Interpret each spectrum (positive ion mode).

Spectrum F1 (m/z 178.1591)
178.159 <100.0%> <precursor>, 163.136 <4.6%> <C11H17N+•>, 162.128 <2.1%> <C11H16N+>, 161.117 <1.2%>, 149.120 <13.4%> <C10H15N+•>, 148.112 <1.4%> <C10H14N+>, 135.105 <2.1%>, 134.096 <27.1%> <C9H12N+>
121.089 <2.7%>, 120.081 <1.6%> <C8H10N+>, 91.054 <1.9%> <C7H7+>, 81.976 <1.5%>
Interpretation: C12H20N+; most likely C12H19N as [M+H]+. No structure assigned. (p = 0.76). Retention time: 998 s.

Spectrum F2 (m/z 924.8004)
907.773 <47.1%> <C59H103O6+>, 651.533 <73.4%> <C43H71O4+>, 625.517 <100.0%> <C41H69O4+>, 603.534 <59.1%> <C39H71O4+>, 577.519 <50.3%> <C37H69O4+>, 575.500 <34.0%>, 363.302 <32.7%>, 341.799 <37.8%>
211.160 <34.3%>, 149.042 <34.7%>, 149.034 <24.2%>, 132.941 <28.1%>, 100.986 <20.5%> <C3HO4+>
Interpretation: Lipid: TG 56:6 (C59H102O6, [M+NH4]+). Retention time: 999 s.

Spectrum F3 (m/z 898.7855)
881.761 <11.7%> <C57H101O6+>, 625.521 <5.6%>, 603.536 <17.5%> <C39H71O4+>, 601.520 <100.0%> <C39H69O4+>, 599.504 <83.3%> <C39H67O4+>, 597.490 <4.4%>, 577.520 <6.5%> <C37H69O4+>, 575.504 <5.5%> <C37H67O4+>
263.237 <4.1%> <C18H31O+>, 121.101 <4.6%> <C9H13+>, 109.101 <5.1%> <C8H13+>, 95.085 <7.6%> <C7H11+>
Interpretation: triacylglycerol; TG 54:5; C57H100O6; [M+NH4]+. Sum composition; the individual chains are not resolved. Retention time: 999 s.

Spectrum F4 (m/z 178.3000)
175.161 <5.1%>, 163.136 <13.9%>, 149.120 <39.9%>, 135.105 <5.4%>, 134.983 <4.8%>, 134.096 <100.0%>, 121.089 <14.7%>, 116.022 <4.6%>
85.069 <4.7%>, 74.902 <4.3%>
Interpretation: No annotation. Retention time: 1000 s.

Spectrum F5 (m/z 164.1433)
164.144 <100.0%> <precursor>, 149.120 <12.9%> <C10H15N+•>, 148.112 <1.9%> <C10H14N+>, 135.104 <12.6%> <C9H13N+•>, 134.097 <17.9%> <C9H12N+>, 121.089 <14.4%> <C8H11N+•>, 120.081 <3.0%> <C8H10N+>, 108.081 <0.9%> <C7H10N+>
106.065 <1.3%> <C7H8N+>, 79.054 <1.0%> <C6H7+>, 78.941 <1.0%>, 73.098 <0.8%>, 66.986 <1.0%>, 59.903 <0.8%>
Interpretation: C11H18N+; most likely C11H17N as [M+H]+. No structure assigned. (p = 0.96). Retention time: 1000 s.

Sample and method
Acquired on: Orbitrap Fusion Lumos
Preparation in this study: Culture extracted with methanol-water (4:1); reverse-phase C18 LC-MS, positive electrospray, Orbitrap Fusion Lumos.
Sample: run type: medium control; extract: methanol-water (4:1); material: culture; treatment: cholic acid and deoxycholic acid without GR-7; method: C18 reverse phase, positive ESI, Orbitrap Fusion Lumos
Data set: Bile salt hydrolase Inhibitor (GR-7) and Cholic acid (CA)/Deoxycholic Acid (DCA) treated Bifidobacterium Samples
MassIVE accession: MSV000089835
